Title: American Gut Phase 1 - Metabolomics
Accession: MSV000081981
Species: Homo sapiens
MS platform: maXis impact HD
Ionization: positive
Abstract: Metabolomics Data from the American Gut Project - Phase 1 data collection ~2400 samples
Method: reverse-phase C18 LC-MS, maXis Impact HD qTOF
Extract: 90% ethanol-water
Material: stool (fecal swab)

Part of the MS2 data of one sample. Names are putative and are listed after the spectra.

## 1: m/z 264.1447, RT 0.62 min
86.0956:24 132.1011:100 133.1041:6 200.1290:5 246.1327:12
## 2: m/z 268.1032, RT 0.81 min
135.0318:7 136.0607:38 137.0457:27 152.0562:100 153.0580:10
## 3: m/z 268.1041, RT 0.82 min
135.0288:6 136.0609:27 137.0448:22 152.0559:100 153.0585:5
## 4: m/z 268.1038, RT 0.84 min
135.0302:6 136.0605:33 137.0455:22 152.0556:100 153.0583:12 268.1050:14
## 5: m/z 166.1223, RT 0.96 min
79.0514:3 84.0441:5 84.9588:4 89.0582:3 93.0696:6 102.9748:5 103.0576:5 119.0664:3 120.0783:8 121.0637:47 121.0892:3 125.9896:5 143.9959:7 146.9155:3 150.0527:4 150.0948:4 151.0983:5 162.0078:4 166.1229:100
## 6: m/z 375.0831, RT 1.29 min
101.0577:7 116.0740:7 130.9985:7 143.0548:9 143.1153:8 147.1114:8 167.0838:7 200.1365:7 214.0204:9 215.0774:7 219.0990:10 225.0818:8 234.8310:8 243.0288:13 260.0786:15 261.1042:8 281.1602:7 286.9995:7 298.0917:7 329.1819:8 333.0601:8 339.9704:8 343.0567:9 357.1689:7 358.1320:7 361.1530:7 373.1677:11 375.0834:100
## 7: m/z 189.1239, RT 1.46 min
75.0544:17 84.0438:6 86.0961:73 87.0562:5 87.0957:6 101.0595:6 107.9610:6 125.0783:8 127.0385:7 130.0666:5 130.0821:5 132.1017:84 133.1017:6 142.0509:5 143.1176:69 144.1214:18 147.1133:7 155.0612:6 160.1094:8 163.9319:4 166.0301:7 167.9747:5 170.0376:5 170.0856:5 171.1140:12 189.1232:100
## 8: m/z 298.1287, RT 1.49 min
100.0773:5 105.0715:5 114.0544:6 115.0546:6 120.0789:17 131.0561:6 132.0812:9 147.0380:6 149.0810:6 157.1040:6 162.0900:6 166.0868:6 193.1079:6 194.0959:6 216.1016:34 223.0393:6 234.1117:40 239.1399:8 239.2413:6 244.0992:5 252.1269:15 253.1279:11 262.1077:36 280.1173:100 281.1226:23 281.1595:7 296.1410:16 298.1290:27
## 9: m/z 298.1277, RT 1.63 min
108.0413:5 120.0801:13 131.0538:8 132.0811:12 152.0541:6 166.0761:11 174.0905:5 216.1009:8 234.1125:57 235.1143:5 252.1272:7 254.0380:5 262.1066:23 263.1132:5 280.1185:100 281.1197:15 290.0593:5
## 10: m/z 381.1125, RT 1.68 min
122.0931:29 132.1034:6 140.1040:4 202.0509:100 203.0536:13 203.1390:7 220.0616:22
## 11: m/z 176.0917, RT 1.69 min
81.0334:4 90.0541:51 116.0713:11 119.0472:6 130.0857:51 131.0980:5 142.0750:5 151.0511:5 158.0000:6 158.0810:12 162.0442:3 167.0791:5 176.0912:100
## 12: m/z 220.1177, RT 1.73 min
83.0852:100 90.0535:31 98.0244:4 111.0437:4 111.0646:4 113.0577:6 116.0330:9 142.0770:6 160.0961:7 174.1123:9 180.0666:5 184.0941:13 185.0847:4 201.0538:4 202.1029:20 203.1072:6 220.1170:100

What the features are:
1 (264.1447): Ion C11H22NO6+, likely [M+H]+ of C11H21NO6; structure open.
Chance of each structure for C11H21NO6 [M+H]+: CC(C)CC(NCC(=O)C(O)C(O)CO)C(=O)O, p=8% | CC(C)CC(NC1OC(CO)C(O)C1O)C(=O)O (in silico), p=3% | CC(C)CC(NC(=O)CC(O)C(O)CO)C(=O)O (in silico), p=3% | other, p=86%
Assigned peaks: m/z 86.0956 C5H12N+ | m/z 132.1011 C6H14NO2+ | m/z 246.1327 C11H20NO5+ (H2O lost)
2 (268.1032): Ion C10H14N5O4+, likely [M+H]+ of C10H13N5O4; structure open. Confidence 0.95.
Chance of each structure for C10H13N5O4 [M+H]+: 2'-Deoxyguanosine, N=c1nc(O)c2ncn(C3CC(O)C(CO)O3)c2[nH]1, p=14% | other, p=86%
Assigned peaks: m/z 137.0457 C5H5N4O+ | m/z 152.0562 C5H6N5O+
3 (268.1041): Ion C10H14N5O4+, likely [M+H]+ of C10H13N5O4; structure open. Likely class: Purine nucleosides.
Chance of each structure for C10H13N5O4 [M+H]+: 2'-Deoxyguanosine, N=c1nc(O)c2ncn(C3CC(O)C(CO)O3)c2[nH]1, p=14% | other, p=86%
Assigned peaks: m/z 136.0609 C5H6N5+ | m/z 137.0448 C5H5N4O+ | m/z 152.0559 C5H6N5O+
4 (268.1038): Ion C10H14N5O4+, likely [M+H]+ of C10H13N5O4; structure open.
Chance of each structure for C10H13N5O4 [M+H]+: 2'-Deoxyguanosine, N=c1nc(O)c2ncn(C3CC(O)C(CO)O3)c2[nH]1, p=14% | other, p=86%
Assigned peaks: m/z 135.0302 C5H3N4O+ | m/z 137.0455 C5H5N4O+ | m/z 152.0556 C5H6N5O+ | m/z 268.1050 precursor
5 (166.1223): Composition C10H16NO+; not identified further.
Assigned peaks: m/z 84.0441 C4H6NO+ (C6H10 lost) | m/z 93.0696 C7H9+ (C3H7NO lost) | m/z 121.0637 C8H9O+ (C2H7N lost) | m/z 151.0983 C9H13NO+• | m/z 166.1229 precursor
6 (375.0831): No confident match or formula.
7 (189.1239): Ion C8H17N2O3+, likely [M+H]+ of C8H16N2O3; structure open. Likely class: Carboxylic acids and derivatives. Confidence 0.96.
Chance of each structure for C8H16N2O3 [M+H]+: Gly-Ile, CCC(C)C(NC(=O)CN)C(=O)O, p=17% | other, p=83%
Assigned peaks: m/z 75.0544 C2H7N2O+ | m/z 84.0438 C4H6NO+ | m/z 86.0961 C5H12N+ | m/z 101.0595 C5H9O2+ (C3H8N2O lost) | m/z 132.1017 C6H14NO2+ (C2H3NO lost) | m/z 143.1176 C7H15N2O+ (CH2O2 lost) | m/z 147.1133 C6H15N2O2+ (C2H2O lost) | m/z 189.1232 precursor
8 (298.1287): Composition C14H20NO6+; not identified further.
Assigned peaks: m/z 114.0544 C5H8NO2+ | m/z 115.0546 C9H7+ | m/z 132.0812 C9H10N+ | m/z 149.0810 C6H13O4+ | m/z 162.0900 C10H12NO+ | m/z 166.0868 C9H12NO2+ | m/z 216.1016 C13H14NO2+ (CH6O4 lost) | m/z 234.1117 C13H16NO3+ (CH2O2 + H2O lost) | m/z 262.1077 C14H16NO4+ (2 H2O lost) | m/z 280.1173 C14H18NO5+ (H2O lost) | m/z 298.1290 precursor
9 (298.1277): Ion C14H20NO6+, likely [M+H]+ of C14H19NO6; structure open.
Chance of each structure for C14H19NO6 [M+H]+: O=C(O)C(Cc1ccccc1)NCC1(O)OCC(O)C1O, p=24% | O=C(O)C(Cc1ccccc1)NCC(=O)C(O)C(O)CO, p=19% | other, p=57%
Assigned peaks: m/z 120.0801 C8H10N+ | m/z 132.0811 C9H10N+ | m/z 152.0541 C4H10NO5+ | m/z 174.0905 C11H12NO+ | m/z 216.1009 C13H14NO2+ (CH6O4 lost) | m/z 234.1125 C13H16NO3+ (CH2O2 + H2O lost) | m/z 262.1066 C14H16NO4+ (2 H2O lost) | m/z 280.1185 C14H18NO5+ (H2O lost)
10 (381.1125): Composition C12H26N2NaO6S2+; not identified further.
Assigned peaks: m/z 122.0931 C6H13NNa+ | m/z 140.1040 C6H15NNaO+ | m/z 202.0509 C6H13NNaO3S+ | m/z 203.1390 C9H19N2O3+ | m/z 220.0616 C6H15NNaO4S+
11 (176.0917): Ion C7H14NO4+, likely [M+H]+ of C7H13NO4; structure open. Confidence 0.94.
Assigned peaks: m/z 81.0334 C5H5O+ (C2H9NO3 lost) | m/z 90.0541 C3H8NO2+ (C4H6O2 lost) | m/z 116.0713 C5H10NO2+ (C2H4O2 lost) | m/z 130.0857 C6H12NO2+ (CH2O2 lost) | m/z 158.0810 C7H12NO3+ (H2O lost) | m/z 176.0912 precursor
12 (220.1177): Composition C9H18NO5+; not identified further.
Assigned peaks: m/z 83.0852 C6H11+ | m/z 98.0244 C4H4NO2+ | m/z 111.0437 C6H7O2+ | m/z 116.0330 C4H6NO3+ | m/z 160.0961 C7H14NO3+ (C2H4O2 lost) | m/z 174.1123 C8H16NO3+ (CH2O2 lost) | m/z 220.1170 precursor
